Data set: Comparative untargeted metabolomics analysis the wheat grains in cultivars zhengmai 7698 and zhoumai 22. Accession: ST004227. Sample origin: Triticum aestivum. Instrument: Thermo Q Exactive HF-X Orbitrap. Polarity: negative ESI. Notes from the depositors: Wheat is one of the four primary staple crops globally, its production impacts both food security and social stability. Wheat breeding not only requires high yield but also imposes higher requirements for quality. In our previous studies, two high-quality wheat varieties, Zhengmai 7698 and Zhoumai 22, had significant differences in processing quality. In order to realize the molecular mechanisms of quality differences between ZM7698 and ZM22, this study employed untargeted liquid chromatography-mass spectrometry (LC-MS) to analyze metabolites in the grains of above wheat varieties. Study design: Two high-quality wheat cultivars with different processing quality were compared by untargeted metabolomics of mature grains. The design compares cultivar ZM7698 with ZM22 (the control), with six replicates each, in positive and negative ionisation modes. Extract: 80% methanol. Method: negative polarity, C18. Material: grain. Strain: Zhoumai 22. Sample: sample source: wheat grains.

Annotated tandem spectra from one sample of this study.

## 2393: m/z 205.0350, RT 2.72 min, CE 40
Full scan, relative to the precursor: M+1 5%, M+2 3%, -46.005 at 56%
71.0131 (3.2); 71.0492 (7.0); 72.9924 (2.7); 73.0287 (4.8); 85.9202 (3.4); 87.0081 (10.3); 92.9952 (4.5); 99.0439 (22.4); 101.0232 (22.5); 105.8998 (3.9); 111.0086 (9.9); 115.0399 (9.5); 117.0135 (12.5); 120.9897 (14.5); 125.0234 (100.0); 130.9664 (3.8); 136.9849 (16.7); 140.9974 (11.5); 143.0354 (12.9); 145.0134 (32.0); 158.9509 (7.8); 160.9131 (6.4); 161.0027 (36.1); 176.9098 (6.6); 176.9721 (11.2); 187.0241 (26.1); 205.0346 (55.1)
Composition C7H9O7-; not identified further. Likely class: Carboxylic acids and derivatives. Confidence 0.99.
Peak assignments: 71.0492: C4H7O-; 73.0287: C3H5O2-; 87.0081: C3H3O3-; 99.0439: C5H7O2-; 101.0232: C4H5O3-; 111.0086: C5H3O3-; 115.0399: C5H7O3-; 125.0234: C6H5O3-; 145.0134: C5H5O5-; 187.0241: C7H7O6-; 205.0346: C7H9O7- precursor

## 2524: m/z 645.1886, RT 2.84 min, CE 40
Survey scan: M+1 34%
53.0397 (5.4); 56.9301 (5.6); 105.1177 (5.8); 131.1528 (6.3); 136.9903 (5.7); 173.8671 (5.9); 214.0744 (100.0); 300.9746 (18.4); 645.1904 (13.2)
Formula C32H33F3N2O7S ([M-H]-), rings plus double bonds: 16. No structure assigned.
Peak assignments: 53.0397: C4H5-; 136.9903: C3H5O4S-; 214.0744: C6H16NO5S-; 645.1904: C32H32F3N2O7S- precursor

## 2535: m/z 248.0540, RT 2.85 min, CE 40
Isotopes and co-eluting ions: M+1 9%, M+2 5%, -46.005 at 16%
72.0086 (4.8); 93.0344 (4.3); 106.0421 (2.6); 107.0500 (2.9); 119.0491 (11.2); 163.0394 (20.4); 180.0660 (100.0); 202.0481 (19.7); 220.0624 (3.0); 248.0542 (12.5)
Composition C10H11NNaO5-; not identified further. Likely class: Carboxylic acids and derivatives. This ion alone may not settle the call. Confidence 0.95.
Peak assignments: 72.0086: C2H2NO2-; 93.0344: C6H5O-; 119.0491: C8H7O-; 163.0394: C9H7O3-; 180.0660: C9H10NO3-; 202.0481: C9H9NNaO3-; 248.0542: C10H11NNaO5- precursor

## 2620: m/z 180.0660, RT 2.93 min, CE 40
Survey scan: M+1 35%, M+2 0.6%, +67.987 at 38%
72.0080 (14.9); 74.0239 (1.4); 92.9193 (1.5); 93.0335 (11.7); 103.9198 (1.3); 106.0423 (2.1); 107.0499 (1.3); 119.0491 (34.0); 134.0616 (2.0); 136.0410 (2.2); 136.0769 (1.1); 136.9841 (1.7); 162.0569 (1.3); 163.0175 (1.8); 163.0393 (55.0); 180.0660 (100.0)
[M-H]-, C9H11NO3, C(N)(Cc1ccc(O)cc1)C(=O)O, Tyrosine [level 2] Ambiguous: 3-Hydroxyphenylalanine (NC(Cc1cccc(O)c1)C(=O)O) fits too. Compound class: Organic acids and derivatives > Carboxylic acids and derivatives.
Peak assignments: 72.0080: C2H2NO2-; 74.0239: C2H4NO2-; 93.0335: C6H5O-; 107.0499: C7H7O-; 119.0491: C8H7O-; 136.0769: C8H10NO-; 163.0393: C9H7O3-; 180.0660: C9H10NO3- precursor

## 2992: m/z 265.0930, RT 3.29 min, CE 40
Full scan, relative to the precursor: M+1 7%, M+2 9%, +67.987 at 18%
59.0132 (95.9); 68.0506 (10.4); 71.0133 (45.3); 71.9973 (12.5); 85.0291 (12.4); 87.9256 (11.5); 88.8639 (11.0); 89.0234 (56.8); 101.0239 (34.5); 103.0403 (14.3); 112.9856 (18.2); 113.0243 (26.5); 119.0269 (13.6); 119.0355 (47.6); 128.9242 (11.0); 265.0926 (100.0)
Ion C10H17O8-, likely [M-H]- of C10H18O8; structure open. Likely class: Organooxygen compounds. Confidence 0.96.
Chance of each structure for C10H18O8 [M-H]-: CC(C)(OC1OC(CO)C(O)C(O)C1O)C(=O)O 0.12; none of these 0.88
Peak assignments: 59.0132: C2H3O2-; 71.0133: C3H3O2-; 85.0291: C4H5O2-; 89.0234: C3H5O3-; 101.0239: C4H5O3-; 103.0403: C4H7O3-; 113.0243: C5H5O3-; 265.0926: C10H17O8- precursor

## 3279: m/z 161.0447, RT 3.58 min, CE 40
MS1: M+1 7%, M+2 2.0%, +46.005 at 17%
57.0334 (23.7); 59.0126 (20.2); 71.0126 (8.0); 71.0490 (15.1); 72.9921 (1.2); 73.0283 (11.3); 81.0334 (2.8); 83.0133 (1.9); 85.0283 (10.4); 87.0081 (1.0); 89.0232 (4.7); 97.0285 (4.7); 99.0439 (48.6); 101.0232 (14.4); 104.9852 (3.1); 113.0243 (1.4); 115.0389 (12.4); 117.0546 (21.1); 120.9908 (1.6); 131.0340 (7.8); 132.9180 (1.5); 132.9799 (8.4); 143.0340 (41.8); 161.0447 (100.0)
Composition C6H9O5-; not identified further. Likely class: Fatty Acyls. Confidence 1.00.
Peak assignments: 57.0334: C3H5O-; 59.0126: C2H3O2-; 71.0126: C3H3O2-; 71.0490: C4H7O-; 73.0283: C3H5O2-; 81.0334: C5H5O-; 85.0283: C4H5O2-; 89.0232: C3H5O3-; 97.0285: C5H5O2-; 99.0439: C5H7O2-; 101.0232: C4H5O3-; 115.0389: C5H7O3-; 117.0546: C5H9O3-; 131.0340: C5H7O4-; 143.0340: C6H7O4-; 161.0447: C6H9O5- precursor

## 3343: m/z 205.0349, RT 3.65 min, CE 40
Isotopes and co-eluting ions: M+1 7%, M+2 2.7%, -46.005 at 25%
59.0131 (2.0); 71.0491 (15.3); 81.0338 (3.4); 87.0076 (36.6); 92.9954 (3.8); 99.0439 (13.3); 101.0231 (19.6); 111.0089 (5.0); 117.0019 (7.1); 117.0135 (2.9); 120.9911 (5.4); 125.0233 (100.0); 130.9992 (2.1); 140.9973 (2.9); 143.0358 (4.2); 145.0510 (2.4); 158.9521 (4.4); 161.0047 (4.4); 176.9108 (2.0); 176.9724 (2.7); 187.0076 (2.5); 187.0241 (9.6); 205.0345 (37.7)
Composition C7H9O7-; not identified further. Likely class: Carboxylic acids and derivatives. Confidence 1.00.
Peak assignments: 71.0491: C4H7O-; 87.0076: C3H3O3-; 99.0439: C5H7O2-; 101.0231: C4H5O3-; 111.0089: C5H3O3-; 125.0233: C6H5O3-; 187.0241: C7H7O6-; 205.0345: C7H9O7- precursor

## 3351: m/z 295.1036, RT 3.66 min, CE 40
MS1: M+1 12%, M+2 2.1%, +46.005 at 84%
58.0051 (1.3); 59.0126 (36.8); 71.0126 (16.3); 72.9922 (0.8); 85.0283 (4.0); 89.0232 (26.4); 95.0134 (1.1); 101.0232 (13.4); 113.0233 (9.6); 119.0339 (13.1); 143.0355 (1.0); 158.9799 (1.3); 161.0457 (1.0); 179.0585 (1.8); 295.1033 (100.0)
Ion C11H19O9-, likely [M-H]- of C11H20O9; structure open. Confidence 0.99.
Peak assignments: 59.0126: C2H3O2-; 71.0126: C3H3O2-; 85.0283: C4H5O2-; 89.0232: C3H5O3-; 101.0232: C4H5O3-; 113.0233: C5H5O3-; 119.0339: C4H7O4-; 295.1033: C11H19O9- precursor
